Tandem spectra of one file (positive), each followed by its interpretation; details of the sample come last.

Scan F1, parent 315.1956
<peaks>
<peak x="93.071" int="501" label="C7H9+"/>
<peak x="109.114" int="378"/>
<peak x="117.070" int="414" label="C9H9+"/>
<peak x="131.086" int="507" label="C10H11+"/>
<peak x="147.082" int="605" label="C10H11O+"/>
<peak x="171.081" int="667" label="C12H11O+"/>
<peak x="187.112" int="10000" label="C13H15O+"/>
<peak x="199.111" int="966" label="C14H15O+"/>
<peak x="213.127" int="771"/>
<peak x="217.884" int="1481"/>
<peak x="221.215" int="363"/>
<peak x="269.190" int="1066"/>
<peak x="303.343" int="425"/>
<peak x="315.194" int="3613" label="precursor"/>
</peaks>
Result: [M+H]+ of C20H26O3: CC(C)c1ccc2c(c1)C(=O)CC1C(C)(C(=O)O)CCCC21C, or an isomer much like it. Class: Prenol lipids. Confidence 0.95. Retention 694 s.
Candidates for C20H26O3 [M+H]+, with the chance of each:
  0.29 CC(C)c1ccc2c(c1)C(=O)CC1C(C)(C(=O)O)CCCC21C
  0.11 CC(C)c1ccc2c(c1)C(=O)CC1C(C)(OC=O)CCCC21C
  0.05 C=CCOc1ccc2c(c1)C1(C)CCCC(C)(C(=O)O)C1CC2
  0.55 something else

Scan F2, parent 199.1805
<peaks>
<peak x="55.055" int="301"/>
<peak x="69.070" int="250"/>
<peak x="72.045" int="804" label="C3H6NO+"/>
<peak x="74.097" int="10000" label="C4H12N+"/>
<peak x="83.086" int="709" label="C6H11+"/>
<peak x="100.076" int="3059" label="C5H10NO+ (C6H13N lost)"/>
<peak x="117.102" int="282"/>
<peak x="199.181" int="2612" label="precursor"/>
</peaks>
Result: Ion C11H23N2O+, likely [M+H]+ of C11H22N2O; structure open. Class: Organic carbonic acids and derivatives. Confidence 0.96. Retention 696 s.
Candidates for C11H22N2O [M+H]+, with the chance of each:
  0.20 3-cyclohexyl-1,1-diethylurea, CCN(CC)C(=O)NC1CCCCC1
  0.80 something else

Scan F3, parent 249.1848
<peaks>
<peak x="69.071" int="867" label="C5H9+"/>
<peak x="81.071" int="312" label="C6H9+"/>
<peak x="83.086" int="391" label="C6H11+"/>
<peak x="93.070" int="354" label="C7H9+"/>
<peak x="95.086" int="662" label="C7H11+"/>
<peak x="105.070" int="419" label="C8H9+"/>
<peak x="107.086" int="699" label="C8H11+"/>
<peak x="109.102" int="542" label="C8H13+"/>
<peak x="119.086" int="913" label="C9H11+"/>
<peak x="121.101" int="561" label="C9H13+"/>
<peak x="123.117" int="268" label="C9H15+"/>
<peak x="133.101" int="778" label="C10H13+"/>
<peak x="135.117" int="428" label="C10H15+"/>
<peak x="139.076" int="315" label="C8H11O2+"/>
<peak x="147.117" int="1349" label="C11H15+"/>
<peak x="149.132" int="320" label="C11H17+"/>
<peak x="153.091" int="629" label="C9H13O2+ (C7H12 lost)"/>
<peak x="161.096" int="562" label="C11H13O+ (C5H12O lost)"/>
<peak x="165.091" int="520" label="C10H13O2+ (C6H12 lost)"/>
<peak x="167.107" int="359" label="C10H15O2+ (C6H10 lost)"/>
<peak x="175.112" int="267" label="C12H15O+ (C4H10O lost)"/>
<peak x="179.107" int="421" label="C11H15O2+ (C5H10 lost)"/>
<peak x="189.164" int="837" label="C14H21+ (C2H4O2 lost)"/>
<peak x="193.123" int="497" label="C12H17O2+ (C4H8 lost)"/>
<peak x="203.179" int="1299" label="C15H23+ (CH2O2 lost)"/>
<peak x="207.138" int="413" label="C13H19O2+ (C3H6 lost)"/>
<peak x="231.174" int="685" label="C16H23O+ (H2O lost)"/>
<peak x="249.185" int="10000" label="precursor"/>
</peaks>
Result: The ion is C16H25O2+. Confidence 1.00. Retention 697 s.

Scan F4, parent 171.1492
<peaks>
<peak x="55.055" int="909" label="C4H7+"/>
<peak x="72.045" int="8843" label="C3H6NO+ (C6H13N lost)"/>
<peak x="83.086" int="2515" label="C6H11+ (C3H8N2O lost)"/>
<peak x="89.071" int="10000" label="C3H9N2O+ (C6H10 lost)"/>
<peak x="148.977" int="349"/>
<peak x="171.149" int="8794" label="precursor"/>
</peaks>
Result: Ion C9H19N2O+, likely [M+H]+ of C9H18N2O; structure open. Confidence 0.91. Retention 697 s.
Candidates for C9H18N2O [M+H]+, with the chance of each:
  0.28 3-Cyclohexyl-1,1-dimethylurea, CN(C)C(=O)NC1CCCCC1
  0.72 something else

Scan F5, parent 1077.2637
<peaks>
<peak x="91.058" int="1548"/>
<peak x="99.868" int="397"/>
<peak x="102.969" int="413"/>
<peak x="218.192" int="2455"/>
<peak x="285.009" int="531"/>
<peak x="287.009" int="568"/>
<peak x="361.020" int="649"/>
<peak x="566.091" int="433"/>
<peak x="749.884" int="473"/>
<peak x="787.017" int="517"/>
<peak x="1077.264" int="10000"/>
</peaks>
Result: Unknown. Retention 698 s.

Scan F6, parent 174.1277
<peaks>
<peak x="57.070" int="177"/>
<peak x="106.065" int="216"/>
<peak x="114.055" int="180"/>
<peak x="118.065" int="1222" label="C8H8N+ (C4H8 lost)"/>
<peak x="125.073" int="131"/>
<peak x="131.073" int="274"/>
<peak x="132.081" int="2524" label="C9H10N+ (C3H6 lost)"/>
<peak x="134.096" int="181"/>
<peak x="144.081" int="235" label="C10H10N+ (C2H6 lost)"/>
<peak x="145.089" int="438" label="C10H11N+•"/>
<peak x="146.096" int="1963"/>
<peak x="158.097" int="332" label="C11H12N+ (CH4 lost)"/>
<peak x="159.104" int="869" label="C11H13N+•"/>
<peak x="169.034" int="308"/>
<peak x="174.128" int="10000" label="precursor"/>
</peaks>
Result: Level 3: C12H15N | [M+H]+ | 2,2,4-Trimethyl-1,2-dihydroquinoline or isomer | CC1=CC(C)(C)Nc2ccccc21. (Organoheterocyclic compounds / Quinolines and derivatives). Retention 700 s.

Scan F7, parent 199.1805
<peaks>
<peak x="55.055" int="297"/>
<peak x="69.071" int="252"/>
<peak x="72.045" int="560" label="C3H6NO+"/>
<peak x="74.097" int="10000" label="C4H12N+"/>
<peak x="83.086" int="798" label="C6H11+"/>
<peak x="100.076" int="2820" label="C5H10NO+ (C6H13N lost)"/>
<peak x="117.102" int="270"/>
<peak x="199.180" int="2654" label="precursor"/>
</peaks>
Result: Ion C11H23N2O+, likely [M+H]+ of C11H22N2O; structure open. Confidence 0.96. Retention 702 s.
Candidates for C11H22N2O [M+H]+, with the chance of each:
  0.20 3-cyclohexyl-1,1-diethylurea, CCN(CC)C(=O)NC1CCCCC1
  0.80 something else

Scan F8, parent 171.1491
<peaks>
<peak x="55.055" int="838" label="C4H7+"/>
<peak x="69.070" int="205"/>
<peak x="72.045" int="8330" label="C3H6NO+ (C6H13N lost)"/>
<peak x="83.086" int="2418" label="C6H11+ (C3H8N2O lost)"/>
<peak x="89.071" int="10000" label="C3H9N2O+ (C6H10 lost)"/>
<peak x="148.977" int="233"/>
<peak x="171.149" int="8535" label="precursor"/>
</peaks>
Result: Ion C9H19N2O+, likely [M+H]+ of C9H18N2O; structure open. Confidence 0.91. Retention 703 s.
Candidates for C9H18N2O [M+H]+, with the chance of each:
  0.28 3-Cyclohexyl-1,1-dimethylurea, CN(C)C(=O)NC1CCCCC1
  0.72 something else

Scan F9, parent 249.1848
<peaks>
<peak x="57.071" int="1857" label="C4H9+"/>
<peak x="69.071" int="522" label="C5H9+"/>
<peak x="81.070" int="628" label="C6H9+"/>
<peak x="95.086" int="536" label="C7H11+"/>
<peak x="109.102" int="698" label="C8H13+"/>
<peak x="119.086" int="416" label="C9H11+"/>
<peak x="121.101" int="609" label="C9H13+"/>
<peak x="133.101" int="474" label="C10H13+"/>
<peak x="135.116" int="369" label="C10H15+"/>
<peak x="137.060" int="600" label="C8H9O2+"/>
<peak x="147.117" int="900" label="C11H15+"/>
<peak x="153.092" int="363" label="C9H13O2+ (C7H12 lost)"/>
<peak x="189.166" int="469"/>
<peak x="193.122" int="3416" label="C12H17O2+ (C4H8 lost)"/>
<peak x="203.179" int="837" label="C15H23+ (CH2O2 lost)"/>
<peak x="226.043" int="421"/>
<peak x="231.175" int="697" label="C16H23O+ (H2O lost)"/>
<peak x="249.185" int="10000" label="precursor"/>
</peaks>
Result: Ion C16H25O2+, likely [M+H]+ of C16H24O2; structure open. Confidence 0.94. Retention 703 s.

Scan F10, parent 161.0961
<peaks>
<peak x="62.059" int="376"/>
<peak x="73.033" int="425"/>
<peak x="88.022" int="483"/>
<peak x="91.055" int="1431" label="C7H7+ (C4H6O lost)"/>
<peak x="105.070" int="2426" label="C8H9+ (C3H4O lost)"/>
<peak x="119.086" int="1364" label="C9H11+ (C2H2O lost)"/>
<peak x="127.126" int="392"/>
<peak x="131.086" int="387" label="C10H11+ (CH2O lost)"/>
<peak x="133.065" int="6123" label="C9H9O+ (C2H4 lost)"/>
<peak x="133.101" int="1731" label="C10H13+ (CO lost)"/>
<peak x="146.073" int="547"/>
<peak x="161.096" int="10000" label="precursor"/>
</peaks>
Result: The ion is C11H13O+. Possibly formed in the source. Confidence 1.00. Retention 704 s.

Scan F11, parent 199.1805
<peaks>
<peak x="55.055" int="207"/>
<peak x="69.071" int="227"/>
<peak x="72.045" int="533" label="C3H6NO+"/>
<peak x="74.097" int="10000" label="C4H12N+"/>
<peak x="83.086" int="875" label="C6H11+"/>
<peak x="100.076" int="3137" label="C5H10NO+ (C6H13N lost)"/>
<peak x="117.102" int="305"/>
<peak x="199.180" int="2286" label="precursor"/>
</peaks>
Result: Ion C11H23N2O+, likely [M+H]+ of C11H22N2O; structure open. Class: Organic carbonic acids and derivatives. Confidence 0.96. Retention 708 s.
Candidates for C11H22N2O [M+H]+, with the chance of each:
  0.20 3-cyclohexyl-1,1-diethylurea, CCN(CC)C(=O)NC1CCCCC1
  0.80 something else

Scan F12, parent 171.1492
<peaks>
<peak x="55.055" int="1066" label="C4H7+"/>
<peak x="72.045" int="9224" label="C3H6NO+ (C6H13N lost)"/>
<peak x="83.086" int="2422" label="C6H11+ (C3H8N2O lost)"/>
<peak x="89.071" int="10000" label="C3H9N2O+ (C6H10 lost)"/>
<peak x="171.149" int="9463" label="precursor"/>
</peaks>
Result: Ion C9H19N2O+, likely [M+H]+ of C9H18N2O; structure open. Confidence 0.91. Retention 708 s.
Candidates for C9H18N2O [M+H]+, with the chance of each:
  0.28 3-Cyclohexyl-1,1-dimethylurea, CN(C)C(=O)NC1CCCCC1
  0.72 something else

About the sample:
Organism or sample type: Desmonostoc sp. PCC 7906
Mass spectrometer: Q Exactive HF
Preparation in this study: Supernatant SPE or methanol-water (4:1) cell pellet extraction; Kinetex C18 micro-flow column, positive ESI, data-dependent MS/MS on Q Exactive HF.
Extract: solid-phase extraction of supernatant
Material: culture supernatant (SPE)
Method: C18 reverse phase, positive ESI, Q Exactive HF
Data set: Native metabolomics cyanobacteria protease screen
